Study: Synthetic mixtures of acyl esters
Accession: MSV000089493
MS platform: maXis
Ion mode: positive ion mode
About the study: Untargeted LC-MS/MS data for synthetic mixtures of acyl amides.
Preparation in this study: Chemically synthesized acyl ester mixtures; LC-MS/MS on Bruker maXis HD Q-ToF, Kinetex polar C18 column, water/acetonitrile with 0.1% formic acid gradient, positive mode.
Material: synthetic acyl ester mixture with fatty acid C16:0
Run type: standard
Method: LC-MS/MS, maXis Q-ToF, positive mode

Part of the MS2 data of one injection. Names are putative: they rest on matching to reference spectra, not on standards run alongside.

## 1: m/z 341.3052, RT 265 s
'147.1168','96' <C11H15+>
'149.1324','100' <C11H17+>
'151.1117','27' <C10H15O+>
'151.1471','29' <C11H19+>
'153.1274','36' <C10H17O+>
'161.1323','60' <C12H17+>
'163.1476','89' <C12H19+>
'175.1481','43' <C13H19+>
'177.1644','43' <C13H21+>
'191.1790','30'
'245.2264','73' <C18H29+ (C3H12O3 lost)>
'247.2422','63' <C18H31+ (C3H10O3 lost)>
'263.2376','40'
'265.2527','36' <C18H33O+ (C3H8O2 lost)>
Interpretation: Likely formula C21H40O3 ([M+H]+, ion C21H41O3+). Class: Fatty Acyls.
Candidates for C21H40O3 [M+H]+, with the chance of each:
12-propan-2-yloxyoctadec-9-enoic acid, CCCCCCC(CC=CCCCCCCCC(=O)O)OC(C)C 0.10
other 0.90

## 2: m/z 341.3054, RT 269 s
'147.1172','73' <C11H15+>
'149.1327','100' <C11H17+>
'151.1115','26' <C10H15O+>
'153.1277','31' <C10H17O+>
'161.1322','69' <C12H17+>
'163.1479','67' <C12H19+>
'167.1428','25' <C11H19O+>
'175.1484','44' <C13H19+>
'177.1642','30' <C13H21+>
'189.1648','25'
'245.2264','83' <C18H29+ (C3H12O3 lost)>
'247.2421','56' <C18H31+ (C3H10O3 lost)>
'263.2372','40' <C18H31O+ (C3H10O2 lost)>
'265.2528','30' <C18H33O+ (C3H8O2 lost)>
Interpretation: Composition C21H41O3+; not identified further. Class: Fatty Acyls.

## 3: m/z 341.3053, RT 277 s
'147.1166','100' <C11H15+>
'149.1322','54' <C11H17+>
'151.1112','35' <C10H15O+>
'151.1480','18' <C11H19+>
'161.1321','80' <C12H17+>
'163.1480','44' <C12H19+>
'165.1274','30' <C11H17O+>
'165.1637','16' <C12H21+>
'175.1482','50' <C13H19+>
'179.1432','21' <C12H19O+>
'189.1637','33'
'193.1586','16'
'245.2266','84' <C18H29+ (C3H12O3 lost)>
'263.2368','49' <C18H31O+ (C3H10O2 lost)>
Interpretation: Likely formula C21H40O3 ([M+H]+, ion C21H41O3+). Class: Fatty Acyls.
Candidates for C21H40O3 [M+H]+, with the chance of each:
12-propan-2-yloxyoctadec-9-enoic acid, CCCCCCC(CC=CCCCCCCCC(=O)O)OC(C)C 0.10
other 0.90

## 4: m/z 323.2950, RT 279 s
'147.1169','100' <C11H15+>
'149.1328','51' <C11H17+>
'151.1109','32' <C10H15O+>
'151.1487','17' <C11H19+>
'161.1327','80' <C12H17+>
'163.1483','37' <C12H19+>
'165.1258','19'
'175.1483','50' <C13H19+>
'179.1432','18' <C12H19O+>
'189.1634','30'
'219.2102','13' <C16H27+>
'221.2269','14' <C16H29+>
'245.2271','65' <C18H29+ (C3H10O2 lost)>
'263.2386','33'
Interpretation: Composition C21H39O2+; not identified further. Class: Fatty Acyls. Possibly formed in the source.

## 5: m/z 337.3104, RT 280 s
'147.1169','100' <C11H15+>
'149.1322','76' <C11H17+>
'151.1098','29'
'151.1474','27' <C11H19+>
'161.1319','69' <C12H17+>
'163.1470','69' <C12H19+>
'165.1270','30' <C11H17O+>
'175.1467','37'
'177.1641','26' <C13H21+>
'189.1631','34'
'191.1788','27' <C14H23+>
'245.2255','66'
'247.2409','34' <C18H31+ (C4H10O2 lost)>
'263.2371','46' <C18H31O+ (C4H10O lost)>
Interpretation: Likely formula C22H40O2 ([M+H]+, ion C22H41O2+). Class: Fatty Acyls.

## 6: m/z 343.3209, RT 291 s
'149.1322','100' <C11H17+>
'150.1351','12'
'153.1264','40' <C10H17O+>
'163.1484','57' <C12H19+>
'167.1421','29' <C11H19O+>
'177.1643','42' <C13H21+>
'181.1593','21' <C12H21O+>
'191.1792','27'
'195.1745','16'
'205.1952','13'
'209.1904','13'
'247.2426','84' <C18H31+ (C3H12O3 lost)>
'248.2451','15'
'265.2540','46'
Interpretation: Likely formula C21H42O3 ([M+H]+, ion C21H43O3+).

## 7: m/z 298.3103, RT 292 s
'156.1402','1'
'158.1571','1'
'184.1704','1'
'212.2034','1'
'225.0409','1'
'228.2343','1'
'254.2473','1'
'256.2635','33' <C16H34NO+ (C3H6 lost)>
'257.2661','6'
'258.2696','1'
'283.0343','1'
'296.2934','6'
'298.3117','100' <C19H40NO+ precursor>
Interpretation: Likely formula C19H39NO ([M+H]+, ion C19H40NO+).
Candidates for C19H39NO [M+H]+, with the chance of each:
Palmitoylisopropylamide, CCCCCCCCCCCCCCCC(=O)NC(C)C 0.30
Hexadecanoic acid propylamide, CCCCCCCCCCCCCCCC(=O)NCCC 0.03
other 0.67

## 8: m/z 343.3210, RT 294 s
'149.1323','100' <C11H17+>
'153.1268','51' <C10H17O+>
'163.1481','62' <C12H19+>
'165.1634','13' <C12H21+>
'167.1428','30' <C11H19O+>
'177.1639','44' <C13H21+>
'181.1591','31' <C12H21O+>
'191.1792','33'
'195.1744','20'
'205.1952','15'
'209.1890','15'
'247.2424','100' <C18H31+ (C3H12O3 lost)>
'248.2458','21'
'265.2538','65'
Interpretation: Likely formula C21H42O3 ([M+H]+, ion C21H43O3+). Class: Fatty Acyls.

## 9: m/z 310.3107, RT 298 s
'163.1497','3'
'170.1527','4'
'240.2449','3'
'242.2443','5'
'251.0948','3'
'256.2627','50' <C16H34NO+ (C4H6 lost)>
'257.2652','8'
'268.2643','5'
'268.2980','4'
'270.2821','5'
'292.3026','4'
'310.3110','100' <C20H40NO+ precursor>
Interpretation: Composition C20H40NO+; not identified further. Class: Fatty Acyls.
Candidates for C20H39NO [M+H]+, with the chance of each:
N-cyclobutylhexadecanamide, CCCCCCCCCCCCCCCC(=O)NC1CCC1 0.12
other 0.88

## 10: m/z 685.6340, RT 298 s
'149.1320','7' <C11H17+>
'153.1272','8' <C10H17O+>
'171.1375','7' <C10H19O2+>
'181.1592','8' <C12H21O+>
'195.1743','7' <C13H23O+>
'199.1699','8' <C12H23O2+>
'247.2423','32' <C18H31+>
'248.2456','7'
'265.2525','72' <C18H33O+>
'266.2559','13'
'283.2633','100' <C18H35O2+>
'284.2668','18'
'325.3104','44' <C21H41O2+>
'326.3136','10'
Interpretation: Composition C42H85O6+; not identified further. Class: Fatty Acyls.

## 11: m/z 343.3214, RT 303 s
'149.1322','100' <C11H17+>
'153.1271','52' <C10H17O+>
'163.1484','72' <C12H19+>
'167.1433','31' <C11H19O+>
'177.1636','45' <C13H21+>
'181.1587','22' <C12H21O+>
'191.1793','32'
'195.1745','22'
'205.1954','18'
'209.1894','14'
'247.2420','93' <C18H31+ (C3H12O3 lost)>
'248.2442','16'
'265.2534','53'
'266.2564','11'
Interpretation: Likely formula C21H42O3 ([M+H]+, ion C21H43O3+). Class: Fatty Acyls.

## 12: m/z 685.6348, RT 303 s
'153.1276','8' <C10H17O+>
'157.1216','9' <C9H17O2+>
'163.1493','9'
'167.1427','8' <C11H19O+>
'171.1379','8' <C10H19O2+>
'199.1693','9' <C12H23O2+>
'213.1836','8'
'247.2429','35'
'265.2532','79' <C18H33O+>
'266.2563','18'
'283.2632','100' <C18H35O2+>
'284.2669','18'
'325.3109','42' <C21H41O2+>
'326.3145','13'
Interpretation: Composition C42H85O6+; not identified further.

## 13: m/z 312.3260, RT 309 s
'156.1366','1'
'158.1536','1'
'170.1555','1'
'184.1681','1'
'186.1857','1' <C11H24NO+>
'242.2475','3' <C15H32NO+ (C5H10 lost)>
'256.2631','13' <C16H34NO+ (C4H8 lost)>
'257.2671','3'
'270.2796','5' <C17H36NO+ (C3H6 lost)>
'271.2864','1'
'284.2957','1'
'310.3099','7'
'312.3264','100' <C20H42NO+ precursor>
Interpretation: Composition C20H42NO+; not identified further.

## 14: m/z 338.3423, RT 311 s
'149.1323','75' <C11H17+>
'151.1481','20' <C11H19+>
'153.1272','20' <C10H17O+>
'156.1377','27' <C9H18NO+>
'163.1489','47' <C12H19+>
'167.1435','20' <C11H19O+>
'177.1644','32' <C13H21+>
'191.1794','19'
'247.2421','20'
'256.2626','43' <C16H34NO+ (C6H10 lost)>
'296.3319','17'
'303.3055','40'
'321.3168','30'
'338.3423','100' <C22H44NO+ precursor>
Interpretation: Likely formula C22H43NO ([M+H]+, ion C22H44NO+).

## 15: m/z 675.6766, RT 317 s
'149.1322','8' <C11H17+>
'184.1682','5'
'223.2084','5'
'226.2155','5' <C14H28NO+>
'282.2774','4'
'303.3040','14' <C22H39+>
'321.3156','29' <C22H41O+>
'322.3181','6'
'338.3415','100' <C22H44NO+>
'339.3442','26'
'340.3508','5'
'355.2631','13'
'356.2653','4'
'357.2783','4'
Interpretation: Composition C44H87N2O2+; not identified further. Class: Fatty Acyls.

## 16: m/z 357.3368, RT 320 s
'149.1324','100' <C11H17+>
'153.1271','51' <C10H17O+>
'163.1472','87' <C12H19+>
'167.1425','38' <C11H19O+>
'177.1636','58' <C13H21+>
'191.1791','38' <C14H23+>
'195.1745','23' <C13H23O+>
'205.1940','22'
'209.1895','18'
'247.2418','98'
'248.2457','18'
'265.2523','51'
'355.2666','24'
'355.4149','35'
Interpretation: Likely formula C22H44O3 ([M+H]+, ion C22H45O3+). Class: Fatty Acyls.

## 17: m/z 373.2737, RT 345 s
'145.1011','19' <C11H13+>
'147.1175','14' <C11H15+>
'159.1158','13' <C12H15+>
'161.1328','19' <C12H17+>
'199.1478','12' <C15H19+>
'213.1630','19' <C16H21+>
'227.1829','11'
'239.1802','13'
'245.1527','13' <C16H21O2+>
'254.1996','19'
'255.2083','13'
'273.1853','15' <C18H25O2+>
'355.2639','100' <C24H35O2+ (H2O lost)>
'356.2656','24'
Interpretation: Composition C24H37O3+; not identified further. Class: Steroids and steroid derivatives.

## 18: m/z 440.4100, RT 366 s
'149.1322','21' <C11H17+>
'150.1358','4'
'163.1492','2'
'167.1432','28' <C11H19O+>
'168.1453','2'
'170.1524','3'
'184.1695','100' <C11H22NO+>
'185.1725','12'
'198.1851','2'
'202.1795','14' <C11H24NO2+>
'203.1832','3'
'212.1999','6' <C13H26NO+>
'324.3280','4'
Interpretation: Likely formula C27H53NO3 ([M+H]+, ion C27H54NO3+). Class: Fatty Acyls.
Candidates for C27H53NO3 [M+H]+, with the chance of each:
CCCCCCCCCCCCCCCC(=O)OC(CCCCCCCC)CC(N)=O (in silico) 0.12
other 0.88

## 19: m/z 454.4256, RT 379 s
'149.1336','6'
'163.1486','25' <C12H19+>
'164.1515','4'
'181.1585','25' <C12H21O+>
'184.1700','12' <C11H22NO+>
'185.1738','5'
'187.0345','5'
'198.1857','100' <C12H24NO+>
'199.1874','15'
'209.0776','5'
'212.1998','6' <C13H26NO+>
'216.1956','16' <C12H26NO2+>
'226.2159','8' <C14H28NO+>
'254.2462','11'
Interpretation: Likely formula C28H55NO3 ([M+H]+, ion C28H56NO3+). Class: Fatty Acyls.

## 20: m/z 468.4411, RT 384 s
'153.1287','3'
'156.1373','6' <C9H18NO+>
'163.1489','3'
'167.1433','5' <C11H19O+>
'177.1640','4'
'184.1700','3'
'195.1764','4'
'198.1845','6' <C12H24NO+>
'212.2016','100' <C13H26NO+>
'213.2032','19'
'226.2155','5' <C14H28NO+>
'230.2118','16' <C13H28NO2+>
'240.2321','15' <C15H30NO+>
'268.2619','5'
Interpretation: Likely formula C29H57NO3 ([M+H]+, ion C29H58NO3+).
Candidates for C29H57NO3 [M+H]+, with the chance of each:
CCCCCCCCCCCCCCCC(=O)NCCCCCCCCCCCCC(=O)O (in silico) 0.07
CCCCCCCCCCCCCCCC(=O)OC(CCCCCCCCCC)CC(N)=O (in silico) 0.03
other 0.90

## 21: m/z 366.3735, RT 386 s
'149.1316','26' <C11H17+>
'153.1273','12' <C10H17O+>
'156.1378','10' <C9H18NO+>
'163.1476','19' <C12H19+>
'170.1531','9' <C10H20NO+>
'177.1634','10' <C13H21+>
'256.2640','34' <C16H34NO+>
'298.3099','23' <C19H40NO+ (C5H8 lost)>
'312.3267','100' <C20H42NO+ (C4H6 lost)>
'313.3307','13'
'324.3627','10' <C22H46N+ (C2H2O lost)>
'331.3379','17'
'349.3481','20'
'366.3738','96' <C24H48NO+ precursor>
Interpretation: Composition C24H48NO+; not identified further. Class: Fatty Acyls.

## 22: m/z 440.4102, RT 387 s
'149.1325','40' <C11H17+>
'150.1353','5'
'167.1428','40' <C11H19O+>
'168.1470','6'
'170.1532','3'
'182.1537','3'
'184.1697','100' <C11H22NO+>
'185.1731','12'
'202.1799','15' <C11H24NO2+>
'203.1838','2'
Interpretation: Likely formula C27H53NO3 ([M+H]+, ion C27H54NO3+).
Candidates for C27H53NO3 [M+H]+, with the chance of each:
CCCCCCCCCCCCCCCC(=O)OC(CCCCCCCC)CC(N)=O (in silico) 0.12
other 0.88

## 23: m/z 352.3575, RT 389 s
'156.1379','1' <C9H18NO+>
'170.1525','1'
'270.2795','1' <C17H36NO+ (C6H10 lost)>
'312.3262','16' <C20H42NO+ (C3H4 lost)>
'313.3290','3'
'352.3578','100' <C23H46NO+ precursor>
Interpretation: Composition C23H46NO+; not identified further.

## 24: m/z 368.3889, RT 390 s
'156.1388','1'
'170.1538','1'
'238.2523','1'
'256.2633','5' <C16H34NO+>
'257.2658','1'
'284.2930','1'
'312.3263','16' <C20H42NO+ (C4H8 lost)>
'313.3289','4'
'326.3419','1' <C21H44NO+ (C3H6 lost)>
'366.3736','13'
'368.3886','100' <C24H50NO+ precursor>
Interpretation: Likely formula C24H49NO ([M+H]+, ion C24H50NO+).
Candidates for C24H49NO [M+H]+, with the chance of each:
N,N-dibutylhexadecanamide, CCCCCCCCCCCCCCCC(=O)N(CCCC)CCCC 0.06
CCCCCCCCCCCCCCCC(=O)N(CC(C)C)CC(C)C (in silico) 0.06
CCCCCCCCCCCCCCCC(=O)N(C(C)CC)C(C)CC (in silico) 0.05
other 0.83

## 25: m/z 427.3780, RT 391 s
'149.1304','3'
'153.1272','100' <C10H17O+>
'154.1295','12'
'163.0748','3'
'171.1378','19' <C10H19O2+>
'175.1119','3' <C12H15O+>
'181.0828','3'
'209.0805','2'
'219.2073','2'
'239.2413','9'
'257.2482','21' <C16H33O2+>
'258.2497','5'
'296.2970','4'
'299.0674','4'
Interpretation: [M+H]+ of C26H50O4; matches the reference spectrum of CCCCCCCCCCCCCCCC(=O)OC(CCCCCCC)CC(=O)O. Chain, branch and double-bond positions are not determined.

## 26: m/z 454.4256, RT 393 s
'153.1270','3'
'163.1472','10' <C12H19+>
'164.1530','3'
'181.1584','11' <C12H21O+>
'184.1691','3'
'198.1850','100' <C12H24NO+>
'199.1888','13'
'216.1962','14' <C12H26NO2+>
'217.1989','2'
Interpretation: Composition C28H56NO3+; not identified further. Class: Fatty Acyls.

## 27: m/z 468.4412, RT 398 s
'156.1383','2'
'177.1641','3'
'195.1750','4' <C13H23O+>
'212.2008','100' <C13H26NO+>
'213.2040','15'
'230.2119','17' <C13H28NO2+>
'231.2146','2'
Interpretation: Composition C29H58NO3+; not identified further. Class: Fatty Acyls.

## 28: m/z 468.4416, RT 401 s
'149.1328','2'
'156.1382','5' <C9H18NO+>
'170.1525','2'
'170.1898','3'
'177.1635','17' <C13H21+>
'178.1676','3'
'184.1701','3'
'195.1745','17' <C13H23O+>
'196.1767','2'
'198.1846','3'
'212.2006','100' <C13H26NO+>
'213.2037','14'
'226.2157','2'
'230.2124','8'
Interpretation: Composition C29H58NO3+; not identified further. Class: Fatty Acyls.

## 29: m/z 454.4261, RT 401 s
'149.1331','3'
'156.1730','3'
'163.1477','30' <C12H19+>
'164.1509','8'
'170.1524','3'
'181.1592','25' <C12H21O+>
'182.1598','5'
'184.1695','6' <C11H22NO+>
'187.0342','5'
'198.1853','100' <C12H24NO+>
'199.1888','10'
'216.1955','13' <C12H26NO2+>
'217.2038','3'
'324.3253','2'
Interpretation: Composition C28H56NO3+; not identified further. Class: Fatty Acyls.

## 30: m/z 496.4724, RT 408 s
'149.1331','5' <C11H17+>
'153.1276','3'
'156.1390','4'
'170.1533','4'
'205.1942','7' <C15H25+>
'219.2105','4'
'223.2061','7' <C15H27O+>
'237.2220','4'
'240.2326','100' <C15H30NO+>
'241.2359','18'
'254.2482','4' <C16H32NO+>
'258.2427','19' <C15H32NO2+>
'259.2479','3'
'268.2625','3'
Interpretation: Composition C31H62NO3+; not identified further. Class: Fatty Acyls.

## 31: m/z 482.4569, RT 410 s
'156.1383','5' <C9H18NO+>
'170.1538','3'
'212.2008','7' <C13H26NO+>
'224.2042','2'
'226.2164','100' <C14H28NO+>
'227.2195','21'
'244.2271','18' <C14H30NO2+>
'245.2308','4'
'254.2462','7'
'282.2804','6'
Interpretation: Likely formula C30H59NO3 ([M+H]+, ion C30H60NO3+). Class: Fatty Acyls.
Candidates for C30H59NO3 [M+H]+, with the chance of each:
CCCCCCCCCCCCCCCC(=O)OCCNC(=O)CCCCCCCCCCC (in silico) 0.16
other 0.84

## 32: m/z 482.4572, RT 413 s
'156.1385','5' <C9H18NO+>
'170.1546','2'
'226.2169','100' <C14H28NO+>
'227.2197','17'
'244.2278','20' <C14H30NO2+>
'245.2310','3'
'254.2478','3'
Interpretation: Composition C30H60NO3+; not identified further.

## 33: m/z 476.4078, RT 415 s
'168.1395','1'
'198.1853','11' <C12H24NO+>
'199.1849','1'
'220.1673','15' <C12H23NNaO+>
'221.1697','2'
'224.2007','1' <C14H26NO+>
'240.2325','2' <C15H30NO+>
'255.1196','1'
'473.3483','7'
'474.3475','2'
'476.4079','100' <C28H55NNaO3+ precursor>
Interpretation: Likely formula C28H55NO3 ([M+Na]+, ion C28H55NNaO3+). Class: Fatty Acyls. This ion alone may not settle the call.
